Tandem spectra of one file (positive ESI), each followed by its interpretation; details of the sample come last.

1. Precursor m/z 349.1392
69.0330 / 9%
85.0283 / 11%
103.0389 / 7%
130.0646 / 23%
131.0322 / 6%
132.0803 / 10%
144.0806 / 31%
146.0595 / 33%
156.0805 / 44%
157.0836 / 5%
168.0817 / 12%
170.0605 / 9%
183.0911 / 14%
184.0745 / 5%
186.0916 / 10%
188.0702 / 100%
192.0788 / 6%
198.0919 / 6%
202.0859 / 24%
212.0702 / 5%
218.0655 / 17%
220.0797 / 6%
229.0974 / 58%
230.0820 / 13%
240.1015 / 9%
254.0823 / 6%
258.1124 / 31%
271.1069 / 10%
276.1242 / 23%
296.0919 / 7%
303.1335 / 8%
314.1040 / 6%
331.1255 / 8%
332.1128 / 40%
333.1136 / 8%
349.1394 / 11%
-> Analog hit: 1-beta-D-Glucopyranosyl-L-tryptophan | NC(Cc1cn(C2OC(CO)C(O)C(O)C2O)c2ccccc12)C(=O)O | [M+H]+ | delta -18.0106 | -H2O. Ion formula C17H21N2O6+. Treat the relationship as a lead only. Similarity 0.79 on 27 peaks.
Peaks:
m/z 85.0283 C4H5O2+
m/z 130.0646 C9H8N+
m/z 132.0803 C9H10N+
m/z 144.0806 C10H10N+
m/z 146.0595 C9H8NO+
m/z 156.0805 C11H10N+
m/z 170.0605 C11H8NO+
m/z 183.0911 C12H11N2+
m/z 184.0745 C12H10NO+
m/z 186.0916 C12H12NO+
m/z 188.0702 C11H10NO2+
m/z 198.0919 C13H12NO+
m/z 202.0859 C12H12NO2+
m/z 212.0702 C13H10NO2+
m/z 218.0655 C8H12NO6+
m/z 229.0974 C13H13N2O2+
m/z 240.1015 C15H14NO2+
m/z 258.1124 C15H16NO3+
m/z 296.0919 C17H14NO4+
m/z 303.1335 C16H19N2O4+
m/z 332.1128 C17H18NO6+
m/z 349.1394 C17H21N2O6+ precursor

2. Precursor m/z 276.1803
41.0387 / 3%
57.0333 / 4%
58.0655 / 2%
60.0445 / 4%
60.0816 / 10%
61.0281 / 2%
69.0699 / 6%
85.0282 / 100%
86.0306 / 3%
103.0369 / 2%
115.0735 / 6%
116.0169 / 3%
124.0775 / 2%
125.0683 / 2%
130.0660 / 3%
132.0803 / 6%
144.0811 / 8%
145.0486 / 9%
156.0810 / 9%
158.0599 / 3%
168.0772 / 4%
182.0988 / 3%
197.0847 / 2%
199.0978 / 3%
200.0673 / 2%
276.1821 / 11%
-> Lipid: CAR 6:0;O (C13H25NO5, [M+H]+).
Peaks:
m/z 57.0333 C3H5O+
m/z 60.0445 C2H6NO+
m/z 60.0816 C3H10N+
m/z 69.0699 C5H9+
m/z 85.0282 C4H5O2+
m/z 132.0803 C9H10N+
m/z 144.0811 C10H10N+
m/z 145.0486 C6H9O4+
m/z 276.1821 C13H26NO5+ precursor

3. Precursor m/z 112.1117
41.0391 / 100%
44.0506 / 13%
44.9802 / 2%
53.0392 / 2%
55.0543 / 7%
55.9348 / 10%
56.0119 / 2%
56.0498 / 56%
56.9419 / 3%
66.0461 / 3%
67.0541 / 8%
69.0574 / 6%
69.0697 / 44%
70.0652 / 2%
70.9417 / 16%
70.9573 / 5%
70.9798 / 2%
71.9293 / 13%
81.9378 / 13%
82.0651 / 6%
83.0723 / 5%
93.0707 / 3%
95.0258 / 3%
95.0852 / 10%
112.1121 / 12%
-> C7H14N+; most likely C7H13N as [M+H]+. No structure assigned.
Peaks:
m/z 41.0391 C3H5+
m/z 55.0543 C4H7+
m/z 56.0498 C3H6N+
m/z 67.0541 C5H7+
m/z 69.0697 C5H9+
m/z 82.0651 C5H8N+
m/z 95.0852 C7H11+
m/z 112.1121 C7H14N+ precursor

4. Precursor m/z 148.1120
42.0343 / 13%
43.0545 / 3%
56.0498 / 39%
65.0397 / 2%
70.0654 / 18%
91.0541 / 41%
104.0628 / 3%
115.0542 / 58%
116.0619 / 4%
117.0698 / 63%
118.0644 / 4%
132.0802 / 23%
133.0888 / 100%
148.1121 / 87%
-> Ion formula C10H14N+; adduct and structure open.
Peaks:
m/z 42.0343 C2H4N+
m/z 56.0498 C3H6N+
m/z 70.0654 C4H8N+
m/z 91.0541 C7H7+
m/z 117.0698 C9H9+
m/z 132.0802 C9H10N+
m/z 148.1121 C10H14N+ precursor

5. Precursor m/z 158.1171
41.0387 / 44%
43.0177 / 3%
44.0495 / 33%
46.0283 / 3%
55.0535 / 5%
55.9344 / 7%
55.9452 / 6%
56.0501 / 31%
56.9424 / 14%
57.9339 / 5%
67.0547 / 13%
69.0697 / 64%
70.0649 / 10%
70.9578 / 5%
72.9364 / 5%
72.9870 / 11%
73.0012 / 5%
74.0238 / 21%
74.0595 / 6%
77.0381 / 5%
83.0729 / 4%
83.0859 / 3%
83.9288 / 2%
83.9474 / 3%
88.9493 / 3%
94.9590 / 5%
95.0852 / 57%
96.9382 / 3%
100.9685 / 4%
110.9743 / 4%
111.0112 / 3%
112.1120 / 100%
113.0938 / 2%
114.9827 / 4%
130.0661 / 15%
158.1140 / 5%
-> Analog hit: Azepane-2-carboxylic acid | O=C(O)C1CCCCCN1 | [M+H]+ | delta +14.0157 | +CH2. Formula C8H15NO2, [M+H]+. The formula is firmer than the structure. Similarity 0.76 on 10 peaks.
Peaks:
m/z 41.0387 C3H5+
m/z 44.0495 C2H6N+
m/z 55.0535 C4H7+
m/z 56.0501 C3H6N+
m/z 67.0547 C5H7+
m/z 69.0697 C5H9+
m/z 70.0649 C4H8N+
m/z 83.0859 C6H11+
m/z 95.0852 C7H11+
m/z 112.1120 C7H14N+

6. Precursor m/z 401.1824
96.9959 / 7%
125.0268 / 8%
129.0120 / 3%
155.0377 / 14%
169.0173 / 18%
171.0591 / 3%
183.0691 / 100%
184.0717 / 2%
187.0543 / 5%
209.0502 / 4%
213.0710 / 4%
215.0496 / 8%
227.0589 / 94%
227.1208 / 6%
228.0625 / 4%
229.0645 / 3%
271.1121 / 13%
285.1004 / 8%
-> Unknown.

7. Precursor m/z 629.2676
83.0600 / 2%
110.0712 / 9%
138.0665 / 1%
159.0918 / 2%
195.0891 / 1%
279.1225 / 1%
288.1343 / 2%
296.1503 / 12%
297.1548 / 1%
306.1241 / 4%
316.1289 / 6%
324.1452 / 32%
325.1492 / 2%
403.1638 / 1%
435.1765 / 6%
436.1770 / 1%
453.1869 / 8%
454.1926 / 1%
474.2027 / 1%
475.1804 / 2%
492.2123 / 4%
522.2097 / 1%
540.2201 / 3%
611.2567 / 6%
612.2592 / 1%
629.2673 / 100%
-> C28H37N8O9+; most likely C28H36N8O9 as [M+H]+. No structure assigned. Class: Polypeptides.
Peaks:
m/z 83.0600 C4H7N2+
m/z 110.0712 C5H8N3+
m/z 159.0918 C10H11N2+
m/z 288.1343 C15H18N3O3+
m/z 296.1503 C16H18N5O+
m/z 324.1452 C17H18N5O2+
m/z 540.2201 C25H30N7O7+
m/z 611.2567 C28H35N8O8+
m/z 629.2673 C28H37N8O9+ precursor
Ranked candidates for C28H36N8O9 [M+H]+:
CC(NC(=O)C(CO)NC(=O)C(CCC(=O)O)NC(=O)C(Cc1c[nH]c2ccccc12)NC(=O)C(N)Cc1cnc[nH]1)C(=O)O (in silico), p=0.22
something else, p=0.78

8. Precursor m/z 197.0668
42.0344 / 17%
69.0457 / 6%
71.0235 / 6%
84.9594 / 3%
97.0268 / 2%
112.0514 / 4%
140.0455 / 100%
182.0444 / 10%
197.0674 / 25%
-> C7H9N4O3+; most likely C7H8N4O3 as [M+H]+. No structure assigned.
Peaks:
m/z 42.0344 C2H4N+
m/z 71.0235 C2H3N2O+
m/z 140.0455 C5H6N3O2+
m/z 197.0674 C7H9N4O3+ precursor
Ranked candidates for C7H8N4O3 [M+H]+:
1,7-dimethyluric acid, Cn1c(=O)[nH]c2[nH]c(=O)n(C)c2c1=O, p=0.13
something else, p=0.87

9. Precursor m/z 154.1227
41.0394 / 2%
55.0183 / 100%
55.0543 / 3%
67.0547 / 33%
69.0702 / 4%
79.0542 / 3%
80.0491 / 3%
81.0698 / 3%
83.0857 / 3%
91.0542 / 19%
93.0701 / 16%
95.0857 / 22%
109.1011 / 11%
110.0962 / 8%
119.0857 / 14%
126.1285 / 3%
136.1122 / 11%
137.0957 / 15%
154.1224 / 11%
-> [M+H-H2O]+, C9H17NO2, NCC1(CC(=O)O)CCCCC1, gabapentin [level 2]. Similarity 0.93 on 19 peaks.
Peaks:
m/z 41.0394 C3H5+
m/z 55.0183 C3H3O+
m/z 55.0543 C4H7+
m/z 67.0547 C5H7+
m/z 69.0702 C5H9+
m/z 79.0542 C6H7+
m/z 80.0491 C5H6N+
m/z 81.0698 C6H9+
m/z 91.0542 C7H7+
m/z 93.0701 C7H9+
m/z 95.0857 C7H11+
m/z 109.1011 C8H13+
m/z 110.0962 C7H12N+
m/z 119.0857 C9H11+
m/z 126.1285 C8H16N+
m/z 136.1122 C9H14N+
m/z 137.0957 C9H13O+
m/z 154.1224 C9H16NO+ precursor

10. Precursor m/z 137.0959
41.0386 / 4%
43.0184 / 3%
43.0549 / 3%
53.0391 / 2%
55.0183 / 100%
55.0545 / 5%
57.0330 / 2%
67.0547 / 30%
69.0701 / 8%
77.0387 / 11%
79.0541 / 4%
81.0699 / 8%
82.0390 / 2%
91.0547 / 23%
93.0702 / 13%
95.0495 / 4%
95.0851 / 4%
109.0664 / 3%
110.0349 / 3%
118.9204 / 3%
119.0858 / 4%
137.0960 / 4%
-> Ion formula C9H13O+; adduct and structure open. Possibly an in-source product of scan 9.
Peaks:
m/z 55.0183 C3H3O+
m/z 55.0545 C4H7+
m/z 67.0547 C5H7+
m/z 69.0701 C5H9+
m/z 77.0387 C6H5+
m/z 81.0699 C6H9+
m/z 91.0547 C7H7+
m/z 93.0702 C7H9+
m/z 119.0858 C9H11+
m/z 137.0960 C9H13O+ precursor

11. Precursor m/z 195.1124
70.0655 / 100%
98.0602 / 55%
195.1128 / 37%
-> Ion formula C10H15N2O2+; adduct and structure open.
Peaks:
m/z 70.0655 C4H8N+
m/z 98.0602 C5H8NO+
m/z 195.1128 C10H15N2O2+ precursor

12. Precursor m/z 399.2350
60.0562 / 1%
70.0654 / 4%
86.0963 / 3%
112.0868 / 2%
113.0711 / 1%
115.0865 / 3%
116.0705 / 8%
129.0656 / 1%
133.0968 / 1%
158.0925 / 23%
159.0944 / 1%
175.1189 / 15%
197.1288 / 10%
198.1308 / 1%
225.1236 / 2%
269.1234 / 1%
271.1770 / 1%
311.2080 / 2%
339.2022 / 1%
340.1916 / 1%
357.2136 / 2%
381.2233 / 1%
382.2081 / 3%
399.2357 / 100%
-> C17H31N6O5+; most likely C17H30N6O5 as [M+H]+. No structure assigned. Class: Polypeptides.
Peaks:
m/z 70.0654 C4H8N+
m/z 86.0963 C5H12N+
m/z 112.0868 C5H10N3+
m/z 113.0711 C5H9N2O+
m/z 115.0865 C5H11N2O+
m/z 116.0705 C5H10NO2+
m/z 129.0656 C5H9N2O2+
m/z 133.0968 C5H13N2O2+
m/z 158.0925 C6H12N3O2+
m/z 175.1189 C6H15N4O2+
m/z 197.1288 C10H17N2O2+
m/z 225.1236 C11H17N2O3+
m/z 269.1234 C11H17N4O4+
m/z 311.2080 C15H27N4O3+
m/z 339.2022 C16H27N4O4+
m/z 357.2136 C16H29N4O5+
m/z 382.2081 C17H28N5O5+
m/z 399.2357 C17H31N6O5+ precursor
Ranked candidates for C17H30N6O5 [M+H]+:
CC(C)CC(NC(=O)C1CCC(=O)N1)C(=O)NC(CCCN=C(N)N)C(=O)O, p=0.45
Pyroglutamylisoleucylarginine, CCC(C)C(NC(=O)C1CCC(=O)N1)C(=O)NC(CCCN=C(N)N)C(=O)O, p=0.12
something else, p=0.43

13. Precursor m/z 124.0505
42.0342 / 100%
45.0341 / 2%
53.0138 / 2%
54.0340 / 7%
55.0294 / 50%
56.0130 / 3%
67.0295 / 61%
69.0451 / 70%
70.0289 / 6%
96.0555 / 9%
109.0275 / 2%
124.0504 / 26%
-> Ion formula C5H6N3O+; adduct and structure open.
Peaks:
m/z 42.0342 C2H4N+
m/z 54.0340 C3H4N+
m/z 55.0294 C2H3N2+
m/z 67.0295 C3H3N2+
m/z 69.0451 C3H5N2+
m/z 70.0289 C3H4NO+
m/z 96.0555 C4H6N3+
m/z 124.0504 C5H6N3O+ precursor

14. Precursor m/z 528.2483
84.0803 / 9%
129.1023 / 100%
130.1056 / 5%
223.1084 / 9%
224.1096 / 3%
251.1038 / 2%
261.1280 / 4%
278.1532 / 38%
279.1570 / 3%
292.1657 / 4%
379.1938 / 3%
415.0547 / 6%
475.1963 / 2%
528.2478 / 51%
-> C23H38N5O7S+; most likely C23H37N5O7S as [M+H]+. No structure assigned. Class: Polypeptides.
Peaks:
m/z 84.0803 C5H10N+
m/z 129.1023 C6H13N2O+
m/z 223.1084 C11H15N2O3+
m/z 292.1657 C15H22N3O3+
m/z 528.2478 C23H38N5O7S+ precursor
Ranked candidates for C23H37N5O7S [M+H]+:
CSCCC(NC(=O)C(CCCCN)NC(=O)C(Cc1ccc(O)cc1)NC(=O)C(N)CO)C(=O)O (in silico), p=0.17
something else, p=0.83

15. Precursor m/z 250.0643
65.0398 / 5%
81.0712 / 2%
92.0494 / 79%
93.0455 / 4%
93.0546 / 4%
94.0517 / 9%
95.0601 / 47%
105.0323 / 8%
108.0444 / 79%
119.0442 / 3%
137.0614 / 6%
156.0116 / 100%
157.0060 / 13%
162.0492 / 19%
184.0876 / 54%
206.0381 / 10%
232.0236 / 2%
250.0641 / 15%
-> [M+H]+, C11H11N3O2S, Nc1ccc(S(=O)(=O)Nc2ccccn2)cc1, Sulfapyridine [level 2]. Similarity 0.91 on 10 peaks.
Peaks:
m/z 92.0494 C6H6N+ (*c1ccc(N)cc1)
m/z 93.0455 C5H5N2+ (*Nc1ccccn1)
m/z 95.0601 C5H7N2+ (*Nc1ccccn1)
m/z 108.0444 C6H6NO+
m/z 156.0116 C6H6NO2S+ (*S(=O)(=O)c1ccc(N)cc1)
m/z 157.0060 C5H5N2O2S+ (*S(=O)(=O)Nc1ccccn1)
m/z 184.0876 C11H10N3+
m/z 250.0641 C11H12N3O2S+ precursor

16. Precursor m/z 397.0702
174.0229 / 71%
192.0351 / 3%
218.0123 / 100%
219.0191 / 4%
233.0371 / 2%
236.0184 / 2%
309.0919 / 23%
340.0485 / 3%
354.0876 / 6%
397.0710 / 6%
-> Unassigned.

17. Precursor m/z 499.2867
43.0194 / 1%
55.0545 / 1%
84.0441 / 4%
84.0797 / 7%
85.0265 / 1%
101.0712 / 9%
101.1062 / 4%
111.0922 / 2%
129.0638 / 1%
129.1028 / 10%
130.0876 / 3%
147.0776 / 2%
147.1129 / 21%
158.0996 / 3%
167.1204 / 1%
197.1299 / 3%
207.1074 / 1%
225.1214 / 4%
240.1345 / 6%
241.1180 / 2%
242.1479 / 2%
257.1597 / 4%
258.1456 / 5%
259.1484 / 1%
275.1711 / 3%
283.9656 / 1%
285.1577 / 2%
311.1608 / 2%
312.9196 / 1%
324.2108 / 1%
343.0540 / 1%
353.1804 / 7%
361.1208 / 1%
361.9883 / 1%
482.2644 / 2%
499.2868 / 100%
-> C22H39N6O7+; most likely C22H38N6O7 as [M+H]+. No structure assigned.
Peaks:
m/z 55.0545 C4H7+
m/z 84.0441 C4H6NO+
m/z 84.0797 C5H10N+
m/z 101.0712 C4H9N2O+
m/z 111.0922 C6H11N2+
m/z 129.1028 C6H13N2O+
m/z 147.1129 C6H15N2O2+
m/z 240.1345 C11H18N3O3+
m/z 241.1180 C11H17N2O4+
m/z 242.1479 C9H18N6O2+•
m/z 257.1597 C11H21N4O3+
m/z 275.1711 C11H23N4O4+
m/z 311.1608 C15H23N2O5+
m/z 353.1804 C16H25N4O5+
m/z 499.2868 C22H39N6O7+ precursor
Ranked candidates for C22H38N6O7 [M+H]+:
CC(C)CC(NC(=O)C1CCC(=O)N1)C(=O)NC(CCC(N)=O)C(=O)NC(CCCCN)C(=O)O (in silico), p=0.09
CCC(C)C(NC(=O)C1CCC(=O)N1)C(=O)NC(CCC(N)=O)C(=O)NC(CCCCN)C(=O)O (in silico), p=0.08
something else, p=0.83

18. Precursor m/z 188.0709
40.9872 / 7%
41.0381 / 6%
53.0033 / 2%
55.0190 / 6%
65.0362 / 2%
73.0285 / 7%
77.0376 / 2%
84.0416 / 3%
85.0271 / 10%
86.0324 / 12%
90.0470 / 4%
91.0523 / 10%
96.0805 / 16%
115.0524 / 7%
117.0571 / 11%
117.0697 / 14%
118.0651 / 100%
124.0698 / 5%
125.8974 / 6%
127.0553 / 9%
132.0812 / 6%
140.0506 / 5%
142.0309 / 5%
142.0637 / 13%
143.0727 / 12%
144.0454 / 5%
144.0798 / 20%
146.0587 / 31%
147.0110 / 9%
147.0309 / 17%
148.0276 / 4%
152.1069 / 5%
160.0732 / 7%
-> Ion formula C11H10NO2+; adduct and structure open.
Peaks:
m/z 41.0381 C3H5+
m/z 73.0285 C3H5O2+
m/z 117.0571 C8H7N+•
m/z 117.0697 C9H9+
m/z 118.0651 C8H8N+
m/z 132.0812 C9H10N+
m/z 143.0727 C10H9N+•
m/z 144.0798 C10H10N+
m/z 147.0309 C8H5NO2+•

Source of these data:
Organism or sample type: Homo sapiens
Instrument: 6545 Q-TOF LC/MS
Dose: 20 uL injection
Data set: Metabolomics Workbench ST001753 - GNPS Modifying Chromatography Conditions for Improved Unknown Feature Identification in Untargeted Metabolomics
Keywords: GNPS
